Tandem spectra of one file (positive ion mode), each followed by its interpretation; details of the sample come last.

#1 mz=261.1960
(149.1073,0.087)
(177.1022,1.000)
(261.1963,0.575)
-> The ion is C16H25N2O+. Observed at 1159 s.
Assigned peaks: m/z 261.1963 C16H25N2O+ precursor; m/z 177.1022 C10H13N2O+; m/z 149.1073 C9H13N2+

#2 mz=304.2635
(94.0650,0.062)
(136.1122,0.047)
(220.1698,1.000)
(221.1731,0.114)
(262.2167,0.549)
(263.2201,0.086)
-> C20H34NO+; most likely C20H33NO as [M+H]+. No structure assigned. Observed at 1162 s.
Candidates for C20H33NO [M+H]+, with the chance of each: CCCCCCCC(=O)Nc1c(C(C)C)cccc1C(C)C (in silico) 0.16; not listed 0.84
Assigned peaks: m/z 262.2167 C17H28NO+; m/z 220.1698 C14H22NO+; m/z 136.1122 C9H14N+; m/z 94.0650 C6H8N+

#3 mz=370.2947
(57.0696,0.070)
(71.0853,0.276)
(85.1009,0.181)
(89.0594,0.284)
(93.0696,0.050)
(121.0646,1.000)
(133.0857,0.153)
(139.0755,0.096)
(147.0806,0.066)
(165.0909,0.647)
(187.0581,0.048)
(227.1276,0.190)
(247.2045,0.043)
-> C21H40NO4+; most likely C21H36O4 as [M+NH4]+. No structure assigned. Likely class: Phenol ethers. Observed at 1173 s.
Candidates for C21H36O4 [M+NH4]+, with the chance of each: CCCCCCC(C)(C)c1ccc(OCCOCCOCCO)cc1 0.29; not listed 0.71
Assigned peaks: m/z 227.1276 C12H19O4+; m/z 165.0909 C10H13O2+; m/z 147.0806 C10H11O+; m/z 139.0755 C8H11O2+; m/z 121.0646 C8H9O+; m/z 93.0696 C7H9+; m/z 85.1009 C6H13+; m/z 71.0853 C5H11+; m/z 57.0696 C4H9+

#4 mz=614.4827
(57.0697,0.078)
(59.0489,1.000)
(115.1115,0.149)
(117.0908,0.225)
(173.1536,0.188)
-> C31H68NO10+; most likely C31H64O10 as [M+NH4]+. No structure assigned. Likely class: Organooxygen compounds. Observed at 1178 s.
Candidates for C31H64O10 [M+NH4]+, with the chance of each: CCCCOCC(C)OCC(C)OCC(C)OCC(C)OCC(C)OCC(C)OCC(C)OCC(C)OCC(C)O 0.46; CCCCOC(C)COC(C)COC(C)COC(C)COC(C)COC(C)COC(C)COC(C)COC(C)CO 0.09; not listed 0.45
Assigned peaks: m/z 173.1536 C10H21O2+; m/z 117.0908 C6H13O2+; m/z 115.1115 C7H15O+; m/z 59.0489 C3H7O+; m/z 57.0697 C4H9+

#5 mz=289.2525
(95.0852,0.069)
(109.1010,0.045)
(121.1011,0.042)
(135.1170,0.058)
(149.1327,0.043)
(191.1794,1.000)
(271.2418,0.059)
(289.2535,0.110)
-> The ion is C20H33O+. Observed at 1205 s.
Assigned peaks: m/z 289.2535 C20H33O+ precursor; m/z 271.2418 C20H31+; m/z 191.1794 C14H23+; m/z 149.1327 C11H17+; m/z 135.1170 C10H15+; m/z 121.1011 C9H13+; m/z 109.1010 C8H13+; m/z 95.0852 C7H11+

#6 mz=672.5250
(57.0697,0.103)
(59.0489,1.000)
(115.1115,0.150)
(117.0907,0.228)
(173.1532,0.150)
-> C34H74NO11+; most likely C34H70O11 as [M+NH4]+. No structure assigned. Observed at 1211 s.
Candidates for C34H70O11 [M+NH4]+, with the chance of each: CCCCOC(C)COC(C)COC(C)COC(C)COC(C)COC(C)COC(C)COC(C)COC(C)COC(C)CO 0.20; CCCCOCC(C)OCC(C)OCC(C)OCC(C)OCC(C)OCC(C)OCC(C)OCC(C)OCC(C)OCC(C)O (in silico) 0.18; not listed 0.62
Assigned peaks: m/z 173.1532 C10H21O2+; m/z 117.0907 C6H13O2+; m/z 115.1115 C7H15O+; m/z 59.0489 C3H7O+; m/z 57.0697 C4H9+

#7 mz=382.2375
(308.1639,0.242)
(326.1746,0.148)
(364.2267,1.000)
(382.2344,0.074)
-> C24H32NO3+; most likely C24H31NO3 as [M+H]+. No structure assigned. Observed at 1220 s.
Candidates for C24H31NO3 [M+H]+, with the chance of each: CC(C)=CC1CC(C)C2CCC(C)c3c2c1c(C)c1nc(CCC(=O)O)oc31 0.25; not listed 0.75
Assigned peaks: m/z 382.2344 C24H32NO3+ precursor; m/z 364.2267 C24H30NO2+; m/z 326.1746 C20H24NO3+; m/z 308.1639 C20H22NO2+

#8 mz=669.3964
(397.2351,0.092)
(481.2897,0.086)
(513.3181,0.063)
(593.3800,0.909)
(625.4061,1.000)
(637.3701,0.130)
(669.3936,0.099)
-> C37H58NaO9+; most likely C37H58O9 as [M+Na]+. No structure assigned. Observed at 1221 s.
Assigned peaks: m/z 669.3936 C37H58NaO9+ precursor; m/z 637.3701 C36H54NaO8+; m/z 625.4061 C36H58NaO7+; m/z 593.3800 C35H54NaO6+; m/z 513.3181 C29H46NaO6+; m/z 397.2351 C23H34NaO4+

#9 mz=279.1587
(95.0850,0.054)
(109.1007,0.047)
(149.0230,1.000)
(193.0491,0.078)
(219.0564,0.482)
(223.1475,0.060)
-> C16H23O4+; most likely C16H22O4 as [M+H]+. No structure assigned. Likely class: Benzene and substituted derivatives. Observed at 1225 s.
Candidates for C16H22O4 [M+H]+, with the chance of each: Dibutyl phthalate, CCCCOC(=O)c1ccccc1C(=O)OCCCC 0.10; not listed 0.90
Assigned peaks: m/z 193.0491 C10H9O4+; m/z 149.0230 C8H5O3+; m/z 109.1007 C8H13+; m/z 95.0850 C7H11+

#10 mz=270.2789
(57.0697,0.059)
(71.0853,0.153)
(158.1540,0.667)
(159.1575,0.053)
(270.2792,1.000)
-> C17H36NO+; most likely C17H35NO as [M+H]+. No structure assigned. Observed at 1245 s.
Candidates for C17H35NO [M+H]+, with the chance of each: N,N-bis(2-ethylhexyl)formamide, CCCCC(CC)CN(C=O)CC(CC)CCCC 0.28; N,N-dioctylformamide, CCCCCCCCN(C=O)CCCCCCCC 0.06; N-octylnonanamide, CCCCCCCCNC(=O)CCCCCCCC 0.04; not listed 0.62
Assigned peaks: m/z 270.2792 C17H36NO+ precursor; m/z 158.1540 C9H20NO+; m/z 71.0853 C5H11+; m/z 57.0697 C4H9+

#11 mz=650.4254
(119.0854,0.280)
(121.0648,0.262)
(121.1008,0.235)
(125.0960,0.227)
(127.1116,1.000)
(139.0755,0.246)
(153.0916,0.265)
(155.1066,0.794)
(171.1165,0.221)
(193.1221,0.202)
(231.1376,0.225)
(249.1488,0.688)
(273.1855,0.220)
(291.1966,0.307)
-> C36H60NO9+; most likely C36H56O9 as [M+NH4]+. No structure assigned. Observed at 1259 s.
Assigned peaks: m/z 249.1488 C15H21O3+; m/z 231.1376 C15H19O2+; m/z 193.1221 C12H17O2+; m/z 171.1165 C13H15+; m/z 155.1066 C9H15O2+; m/z 153.0916 C9H13O2+; m/z 139.0755 C8H11O2+; m/z 127.1116 C8H15O+; m/z 125.0960 C8H13O+; m/z 121.1008 C9H13+; m/z 121.0648 C8H9O+; m/z 119.0854 C9H11+

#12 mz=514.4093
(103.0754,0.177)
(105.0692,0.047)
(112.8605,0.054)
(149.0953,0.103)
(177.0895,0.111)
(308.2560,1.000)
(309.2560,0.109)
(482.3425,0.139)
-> Unknown. Observed at 1267 s.

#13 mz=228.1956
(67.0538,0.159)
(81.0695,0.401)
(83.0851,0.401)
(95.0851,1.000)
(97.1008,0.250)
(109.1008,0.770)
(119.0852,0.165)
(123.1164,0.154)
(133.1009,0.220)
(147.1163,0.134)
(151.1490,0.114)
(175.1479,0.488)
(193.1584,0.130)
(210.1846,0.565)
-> The ion is C13H26NO2+. Likely class: Fatty Acyls. Observed at 1271 s.
Assigned peaks: m/z 210.1846 C13H24NO+; m/z 193.1584 C13H21O+; m/z 175.1479 C13H19+; m/z 147.1163 C11H15+; m/z 133.1009 C10H13+; m/z 123.1164 C9H15+; m/z 119.0852 C9H11+; m/z 109.1008 C8H13+; m/z 97.1008 C7H13+; m/z 95.0851 C7H11+; m/z 83.0851 C6H11+; m/z 81.0695 C6H9+; m/z 67.0538 C5H7+

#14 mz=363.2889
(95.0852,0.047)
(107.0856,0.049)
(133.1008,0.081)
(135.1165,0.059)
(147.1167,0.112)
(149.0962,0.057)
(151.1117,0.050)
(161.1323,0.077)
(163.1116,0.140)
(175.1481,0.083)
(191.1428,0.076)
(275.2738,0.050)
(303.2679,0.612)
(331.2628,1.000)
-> The ion is C23H39O3+. Observed at 1272 s.
Assigned peaks: m/z 331.2628 C22H35O2+; m/z 303.2679 C21H35O+; m/z 275.2738 C20H35+; m/z 191.1428 C13H19O+; m/z 175.1481 C13H19+; m/z 163.1116 C11H15O+; m/z 161.1323 C12H17+; m/z 151.1117 C10H15O+; m/z 149.0962 C10H13O+; m/z 147.1167 C11H15+; m/z 135.1165 C10H15+; m/z 133.1008 C10H13+; m/z 107.0856 C8H11+; m/z 95.0852 C7H11+

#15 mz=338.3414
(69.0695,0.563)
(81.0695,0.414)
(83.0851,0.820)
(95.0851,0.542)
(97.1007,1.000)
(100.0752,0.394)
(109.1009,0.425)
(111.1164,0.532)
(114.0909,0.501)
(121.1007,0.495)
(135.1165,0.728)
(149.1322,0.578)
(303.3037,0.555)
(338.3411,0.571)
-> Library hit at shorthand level: FA 22:1 amide | C22H43NO | [M+H]+. Observed at 1275 s.
Assigned peaks: m/z 338.3411 C22H44NO+ precursor; m/z 303.3037 C22H39+; m/z 149.1322 C11H17+; m/z 135.1165 C10H15+; m/z 121.1007 C9H13+; m/z 114.0909 C6H12NO+; m/z 111.1164 C8H15+; m/z 109.1009 C8H13+; m/z 100.0752 C5H10NO+; m/z 97.1007 C7H13+; m/z 95.0851 C7H11+; m/z 83.0851 C6H11+; m/z 81.0695 C6H9+; m/z 69.0695 C5H9+

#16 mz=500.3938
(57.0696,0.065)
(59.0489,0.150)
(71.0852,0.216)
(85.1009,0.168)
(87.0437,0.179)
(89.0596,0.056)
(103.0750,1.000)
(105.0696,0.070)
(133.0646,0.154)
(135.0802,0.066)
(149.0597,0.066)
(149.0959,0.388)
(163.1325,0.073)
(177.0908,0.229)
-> The ion is C28H54NO6+. Observed at 1291 s.
Assigned peaks: m/z 177.0908 C11H13O2+; m/z 163.1325 C8H19O3+; m/z 149.0959 C10H13O+; m/z 149.0597 C9H9O2+; m/z 135.0802 C9H11O+; m/z 133.0646 C9H9O+; m/z 105.0696 C8H9+; m/z 103.0750 C5H11O2+; m/z 87.0437 C4H7O2+; m/z 85.1009 C6H13+; m/z 71.0852 C5H11+; m/z 59.0489 C3H7O+; m/z 57.0696 C4H9+

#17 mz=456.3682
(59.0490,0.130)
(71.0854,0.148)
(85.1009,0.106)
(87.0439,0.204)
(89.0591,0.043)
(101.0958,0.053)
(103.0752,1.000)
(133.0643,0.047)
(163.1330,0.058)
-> Level 4: C26H50NO5+. Observed at 1297 s.
Assigned peaks: m/z 163.1330 C8H19O3+; m/z 133.0643 C9H9O+; m/z 103.0752 C5H11O2+; m/z 101.0958 C6H13O+; m/z 87.0439 C4H7O2+; m/z 85.1009 C6H13+; m/z 71.0854 C5H11+; m/z 59.0490 C3H7O+

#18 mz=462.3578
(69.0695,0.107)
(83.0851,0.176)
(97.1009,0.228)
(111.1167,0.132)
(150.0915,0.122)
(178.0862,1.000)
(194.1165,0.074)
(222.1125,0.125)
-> The ion is C28H48NO4+. Observed at 1307 s.
Assigned peaks: m/z 222.1125 C12H16NO3+; m/z 194.1165 C11H16NO2+; m/z 178.0862 C10H12NO2+; m/z 150.0915 C9H12NO+; m/z 111.1167 C8H15+; m/z 97.1009 C7H13+; m/z 83.0851 C6H11+; m/z 69.0695 C5H9+

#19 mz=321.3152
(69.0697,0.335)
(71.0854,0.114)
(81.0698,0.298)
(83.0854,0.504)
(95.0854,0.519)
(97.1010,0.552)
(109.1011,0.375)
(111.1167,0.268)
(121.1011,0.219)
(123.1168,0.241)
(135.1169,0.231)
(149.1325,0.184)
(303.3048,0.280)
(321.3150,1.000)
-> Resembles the [M+H-H2O]+ spectrum of FA 18:1 (m/z 265.2526); the precursor differs by +C4H8. That gives C22H41O+. Probably C4H8 more (longer chain); the site is not known. Observed at 1329 s.
Assigned peaks: m/z 321.3150 C22H41O+ precursor; m/z 303.3048 C22H39+; m/z 149.1325 C11H17+; m/z 135.1169 C10H15+; m/z 123.1168 C9H15+; m/z 121.1011 C9H13+; m/z 111.1167 C8H15+; m/z 109.1011 C8H13+; m/z 97.1010 C7H13+; m/z 95.0854 C7H11+; m/z 83.0854 C6H11+; m/z 81.0698 C6H9+; m/z 71.0854 C5H11+; m/z 69.0697 C5H9+

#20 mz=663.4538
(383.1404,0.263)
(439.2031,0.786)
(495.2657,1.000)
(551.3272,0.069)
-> Unassigned. Observed at 1372 s.

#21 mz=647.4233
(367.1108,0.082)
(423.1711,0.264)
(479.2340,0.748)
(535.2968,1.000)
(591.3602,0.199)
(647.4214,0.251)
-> Not annotated. Observed at 1382 s.

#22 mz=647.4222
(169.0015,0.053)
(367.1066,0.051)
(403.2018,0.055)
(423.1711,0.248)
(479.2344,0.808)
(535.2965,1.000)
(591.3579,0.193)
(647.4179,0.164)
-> Unassigned. Observed at 1383 s.

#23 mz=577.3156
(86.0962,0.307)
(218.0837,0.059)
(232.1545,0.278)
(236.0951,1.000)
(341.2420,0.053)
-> Not annotated. Observed at 1408 s.

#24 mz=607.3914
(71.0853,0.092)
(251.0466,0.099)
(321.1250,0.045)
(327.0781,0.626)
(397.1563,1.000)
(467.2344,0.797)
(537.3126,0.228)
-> C38H56O4P+; most likely C38H55O4P as [M+H]+. No structure assigned. Observed at 1461 s.
Candidates for C38H55O4P [M+H]+, with the chance of each: CCC(C)(C)c1ccc(OP(=O)(Oc2ccccc2)Oc2ccc(C(C)(C)CC)cc2C(C)(C)CC)c(C(C)(C)CC)c1 (in silico) 0.11; CCC(C)(C)c1ccc(OP(=O)(Oc2ccc(C(C)(C)CC)cc2)Oc2ccc(C(C)(C)CC)cc2C(C)(C)CC)cc1 (in silico) 0.05; not listed 0.84
Assigned peaks: m/z 537.3126 C33H46O4P+; m/z 467.2344 C28H36O4P+; m/z 397.1563 C23H26O4P+; m/z 327.0781 C18H16O4P+; m/z 321.1250 C17H22O4P+; m/z 251.0466 C12H12O4P+; m/z 71.0853 C5H11+

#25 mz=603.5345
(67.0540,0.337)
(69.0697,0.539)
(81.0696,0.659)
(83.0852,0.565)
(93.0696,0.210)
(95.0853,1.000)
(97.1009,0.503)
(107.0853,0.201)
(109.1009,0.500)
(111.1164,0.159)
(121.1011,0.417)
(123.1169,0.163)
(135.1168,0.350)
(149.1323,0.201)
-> C39H71O4+; most likely C39H72O5 as [M+H-H2O]+. No structure assigned. Observed at 1492 s.
Assigned peaks: m/z 149.1323 C11H17+; m/z 135.1168 C10H15+; m/z 123.1169 C9H15+; m/z 121.1011 C9H13+; m/z 111.1164 C8H15+; m/z 109.1009 C8H13+; m/z 107.0853 C8H11+; m/z 97.1009 C7H13+; m/z 95.0853 C7H11+; m/z 93.0696 C7H9+; m/z 83.0852 C6H11+; m/z 81.0696 C6H9+; m/z 69.0697 C5H9+; m/z 67.0540 C5H7+

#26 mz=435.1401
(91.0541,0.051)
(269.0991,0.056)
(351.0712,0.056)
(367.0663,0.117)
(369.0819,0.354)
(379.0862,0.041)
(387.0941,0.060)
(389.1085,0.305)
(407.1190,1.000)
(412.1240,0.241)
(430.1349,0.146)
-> Not annotated. Observed at 1498 s.

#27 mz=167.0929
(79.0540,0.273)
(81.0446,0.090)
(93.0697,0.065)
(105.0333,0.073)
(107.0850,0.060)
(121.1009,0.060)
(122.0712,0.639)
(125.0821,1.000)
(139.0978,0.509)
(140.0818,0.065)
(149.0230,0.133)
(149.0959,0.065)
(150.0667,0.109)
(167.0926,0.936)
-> Unknown. Observed at 1525 s.

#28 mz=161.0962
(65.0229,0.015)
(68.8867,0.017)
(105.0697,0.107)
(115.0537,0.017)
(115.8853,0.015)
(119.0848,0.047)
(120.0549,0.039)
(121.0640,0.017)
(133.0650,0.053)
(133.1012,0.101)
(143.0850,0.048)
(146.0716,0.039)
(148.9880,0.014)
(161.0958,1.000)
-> The ion is C11H13O+. Possibly formed in the source. Observed at 1548 s.
Assigned peaks: m/z 161.0958 C11H13O+ precursor; m/z 146.0716 C10H10O+•; m/z 143.0850 C11H11+; m/z 133.1012 C10H13+; m/z 133.0650 C9H9O+; m/z 121.0640 C8H9O+; m/z 119.0848 C9H11+; m/z 115.0537 C9H7+; m/z 105.0697 C8H9+

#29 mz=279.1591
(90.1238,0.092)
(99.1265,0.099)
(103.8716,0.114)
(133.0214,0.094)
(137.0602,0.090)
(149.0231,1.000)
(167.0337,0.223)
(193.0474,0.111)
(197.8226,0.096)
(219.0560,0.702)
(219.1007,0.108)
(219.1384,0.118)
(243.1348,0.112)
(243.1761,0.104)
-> The ion is C16H23O4+. Likely class: Benzene and substituted derivatives. Observed at 1553 s.
Candidates for C16H22O4 [M+H]+, with the chance of each: Diisobutyl phthalate, CC(C)COC(=O)c1ccccc1C(=O)OCC(C)C 0.22; Octyl hydrogen phthalate, CCCCCCCCOC(=O)c1ccccc1C(=O)O 0.08; 2-Methyl butyl propyl phthalate, CCCOC(=O)c1ccccc1C(=O)OCC(C)CC 0.07; Dibutyl phthalate, CCCCOC(=O)c1ccccc1C(=O)OCCCC 0.06; MEHP, CCCCC(CC)COC(=O)c1ccccc1C(=O)O 0.05; not listed 0.52
Assigned peaks: m/z 219.1384 C14H19O2+; m/z 219.1007 C13H15O3+; m/z 167.0337 C8H7O4+; m/z 149.0231 C8H5O3+; m/z 137.0602 C8H9O2+

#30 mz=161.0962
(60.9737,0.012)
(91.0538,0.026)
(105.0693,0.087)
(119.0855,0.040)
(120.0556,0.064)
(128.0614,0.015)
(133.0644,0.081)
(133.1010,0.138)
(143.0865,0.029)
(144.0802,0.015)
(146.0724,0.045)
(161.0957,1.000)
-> The ion is C11H13O+. Possibly formed in the source. Observed at 1584 s.
Assigned peaks: m/z 161.0957 C11H13O+ precursor; m/z 146.0724 C10H10O+•; m/z 133.1010 C10H13+; m/z 133.0644 C9H9O+; m/z 128.0614 C10H8+•; m/z 119.0855 C9H11+; m/z 105.0693 C8H9+; m/z 91.0538 C7H7+

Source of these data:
Source given for the study: environmental samples
MS platform: Q Exactive
Preparation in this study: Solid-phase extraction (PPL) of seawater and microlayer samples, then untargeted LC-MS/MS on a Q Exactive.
Setting: seaspray mesocosm
Material: filter
Extract: solid-phase extraction (PPL)
Dataset: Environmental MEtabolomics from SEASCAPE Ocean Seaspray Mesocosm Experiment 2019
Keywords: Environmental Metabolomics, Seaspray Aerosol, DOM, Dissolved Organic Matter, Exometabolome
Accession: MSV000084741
